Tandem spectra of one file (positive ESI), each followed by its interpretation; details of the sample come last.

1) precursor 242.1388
[69.034,9.1] (C4H5O+), [96.081,2.9] (C6H10N+), [97.065,2.7] (C6H9O+), [114.092,3.1] (C6H12NO+), [124.076,8.9] (C7H10NO+), [128.107,3.2] (C7H14NO+), [129.091,3.7] (C7H13O2+), [140.071,3.8] (C7H10NO2+), [142.086,8.5] (C7H12NO2+), [154.086,6.4] (C8H12NO2+ (loss of C4H8O2)), [156.102,9.0] (C8H14NO2+ (loss of C4H6O2)), [170.060,2.5], [174.113,35.6] (C8H16NO3+ (loss of C4H4O)), [186.091,2.2], [196.097,4.0] (C10H14NO3+ (loss of C2H6O)), [214.050,4.3], [214.085,7.2], [214.095,3.1], [219.003,3.8], [224.091,3.2], [224.128,3.1], [242.139,100.0] (precursor)
Result: Ion formula C12H20NO4+; adduct and structure open. (p = 0.98). Observed at 5.4 min.

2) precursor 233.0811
[131.086,4.8] (C10H11+), [145.065,5.3] (C10H9O+ (loss of C3H4O3)), [159.081,12.1] (C11H11O+ (loss of C2H2O3)), [163.075,5.6] (C10H11O2+ (loss of C3H2O2)), [173.060,8.2] (C11H9O2+ (loss of C2H4O2)), [173.096,8.7], [177.055,5.8] (C10H9O3+ (loss of C3H4O)), [177.091,5.1] (C11H13O2+ (loss of C2O2)), [187.039,5.0] (C11H7O3+ (loss of C2H6O)), [187.076,21.9] (C12H11O2+ (loss of CH2O2)), [187.112,10.9], [189.055,4.6] (C11H9O3+ (loss of C2H4O)), [189.091,5.7] (C12H13O2+ (loss of CO2)), [189.102,5.2], [191.071,8.6] (C11H11O3+ (loss of C2H2O)), [205.050,10.9] (C11H9O4+ (loss of C2H4)), [205.086,17.4] (C12H13O3+ (loss of CO)), [215.034,8.5], [215.070,12.8] (C13H11O3+ (loss of H2O)), [215.082,4.7], [215.107,5.7], [233.081,100.0] (precursor)
Result: Ion formula C13H13O4+; adduct and structure open. (p = 1.00). Observed at 5.2 min.

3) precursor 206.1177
[131.073,6.4], [132.081,19.9] (C9H10N+ (loss of C3H6O2)), [146.097,7.7] (C10H12N+ (loss of C2H4O2)), [160.076,8.4] (C10H10NO+ (loss of C2H6O)), [160.112,100.0] (C11H14N+ (loss of CH2O2)), [164.071,5.6] (C9H10NO2+ (loss of C3H6)), [170.097,12.4] (C12H12N+ (loss of 2 H2O)), [178.086,11.3] (C10H12NO2+ (loss of C2H4)), [178.123,3.8], [188.071,3.5], [188.107,52.1] (C12H14NO+ (loss of H2O)), [206.118,75.0] (precursor)
Result: Ion formula C12H16NO2+; adduct and structure open. (p = 1.00). Observed at 5.4 min.

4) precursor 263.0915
[147.081,5.9] (C10H11O+), [171.081,6.7] (C12H11O+ (loss of C2H4O4)), [173.096,7.8] (C12H13O+ (loss of C2H2O4)), [175.075,12.1] (C11H11O2+ (loss of C3H4O3)), [189.055,8.5] (C11H9O3+ (loss of C3H6O2)), [189.091,14.1] (C12H13O2+ (loss of C2H2O3)), [199.076,7.0] (C13H11O2+ (loss of CH2O2 + H2O)), [203.034,5.4] (C11H7O4+ (loss of C3H8O)), [203.071,16.2] (C12H11O3+ (loss of C2H4O2)), [203.107,6.1], [217.050,15.6] (C12H9O4+ (loss of C2H6O)), [217.086,29.7] (C13H13O3+ (loss of CH2O2)), [217.123,5.8], [219.102,5.4], [235.060,7.2], [235.097,7.7] (C13H15O4+ (loss of CO)), [235.109,5.6], [245.044,10.6], [245.081,13.5] (C14H13O4+ (loss of H2O)), [245.093,8.4], [245.117,5.2], [263.091,100.0] (precursor)
Result: Ion formula C14H15O5+; adduct and structure open. (p = 1.00). Observed at 5.2 min.

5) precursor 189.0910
[91.055,1.4] (C7H7+ (loss of C5H6O2)), [105.070,6.5] (C8H9+ (loss of C4H4O2)), [115.055,1.6] (C9H7+ (loss of C3H6O2)), [117.070,3.4] (C9H9+ (loss of C3H4O2)), [119.086,3.3] (C9H11+ (loss of C3H2O2)), [128.062,1.7], [129.070,2.0] (C10H9+ (loss of C2H4O2)), [133.065,6.3] (C9H9O+ (loss of C3H4O)), [133.101,5.6] (C10H13+ (loss of C2O2)), [143.049,1.5] (C10H7O+ (loss of C2H6O)), [143.086,9.9] (C11H11+ (loss of CH2O2)), [145.065,2.0] (C10H9O+ (loss of C2H4O)), [145.101,3.6] (C11H13+ (loss of CO2)), [147.044,2.0] (C9H7O2+ (loss of C3H6)), [147.081,7.2] (C10H11O+ (loss of C2H2O)), [161.060,12.5] (C10H9O2+ (loss of C2H4)), [161.096,19.3] (C11H13O+ (loss of CO)), [171.044,3.5], [171.080,5.6] (C12H11O+ (loss of H2O)), [171.117,1.3], [174.068,2.8] (C11H10O2+•), [189.091,100.0] (precursor)
Result: Ion formula C12H13O2+; adduct and structure open. (p = 0.99). Observed at 5.4 min.

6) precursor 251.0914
[135.081,4.7] (C9H11O+), [159.081,7.3] (C11H11O+ (loss of C2H4O4)), [161.096,5.8] (C11H13O+ (loss of C2H2O4)), [163.076,9.5] (C10H11O2+ (loss of C3H4O3)), [177.055,4.9] (C10H9O3+ (loss of C3H6O2)), [177.091,9.8] (C11H13O2+ (loss of C2H2O3)), [187.076,7.2] (C12H11O2+ (loss of CH2O2 + H2O)), [191.035,4.6] (C10H7O4+ (loss of C3H8O)), [191.070,14.9] (C11H11O3+ (loss of C2H4O2)), [195.081,4.5], [205.050,13.4] (C11H9O4+ (loss of C2H6O)), [205.086,26.1] (C12H13O3+ (loss of CH2O2)), [205.097,4.3], [209.081,4.8], [223.075,8.7], [223.098,4.6] (C12H15O4+ (loss of CO)), [223.110,5.2], [233.044,6.9], [233.081,14.4] (C13H13O4+ (loss of H2O)), [233.093,5.4], [233.117,4.6], [251.091,100.0] (precursor)
Result: Ion formula C13H15O5+; adduct and structure open. (p = 1.00). Observed at 5.2 min.

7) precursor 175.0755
[91.055,6.5] (C7H7+ (loss of C4H4O2)), [103.055,0.8], [105.070,3.3] (C8H9+ (loss of C3H2O2)), [107.086,0.8], [116.062,0.8], [117.070,1.1] (C9H9+ (loss of C2H2O2)), [119.049,3.1] (C8H7O+ (loss of C3H4O)), [119.086,10.8] (C9H11+ (loss of C2O2)), [129.070,5.3] (C10H9+ (loss of CH2O2)), [131.086,3.5] (C10H11+ (loss of CO2)), [133.065,4.5] (C9H9O+ (loss of C2H2O)), [133.101,2.3], [142.078,0.8], [147.044,6.7] (C9H7O2+ (loss of C2H4)), [147.081,21.7] (C10H11O+ (loss of CO)), [147.117,3.8], [157.065,2.9] (C11H9O+ (loss of H2O)), [157.101,3.2], [160.052,1.5], [160.088,2.0], [165.055,0.7], [175.076,100.0] (precursor)
Result: Ion formula C11H11O2+; adduct and structure open. (p = 1.00). Observed at 5.3 min.

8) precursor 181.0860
[93.071,4.9] (C7H9+ (loss of C3H4O3)), [95.050,3.4] (C6H7O+ (loss of C4H6O2)), [107.049,1.9] (C7H7O+ (loss of C3H6O2)), [107.086,7.4] (C8H11+ (loss of C2H2O3)), [109.065,2.1] (C7H9O+ (loss of C3H4O2)), [121.065,5.9] (C8H9O+ (loss of C2H4O2)), [121.102,1.5], [123.044,2.2] (C7H7O2+ (loss of C3H6O)), [125.060,1.8] (C7H9O2+ (loss of C3H4O)), [125.096,2.6] (C8H13O+ (loss of C2O2)), [135.044,4.0] (C8H7O2+ (loss of C2H6O)), [135.081,20.2] (C9H11O+ (loss of CH2O2)), [139.039,2.4] (C7H7O3+ (loss of C3H6)), [139.075,5.4] (C8H11O2+ (loss of C2H2O)), [153.055,3.7] (C8H9O3+ (loss of C2H4)), [153.070,1.7], [153.091,7.3] (C9H13O2+ (loss of CO)), [157.965,2.1], [163.039,3.4], [163.075,7.9] (C10H11O2+ (loss of H2O)), [166.078,3.0], [181.086,100.0] (precursor)
Result: C10H13O3+; most likely C10H12O3 as [M+H]+. No structure assigned. (p = 0.81). Observed at 5.4 min.
Candidates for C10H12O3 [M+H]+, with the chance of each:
- 16% COc1ccc(CCC(=O)O)cc1
- 84% something else

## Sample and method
Instrument: Orbitrap QExactive HF
Preparation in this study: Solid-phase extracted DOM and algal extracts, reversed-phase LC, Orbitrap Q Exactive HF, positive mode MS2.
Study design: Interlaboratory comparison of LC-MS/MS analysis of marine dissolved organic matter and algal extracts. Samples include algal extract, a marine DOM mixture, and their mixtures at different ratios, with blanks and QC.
Run details: run type: standard; material: Suwannee River NOM reference standard
Title: DOM Interlab-LCMS 2021 - lab15
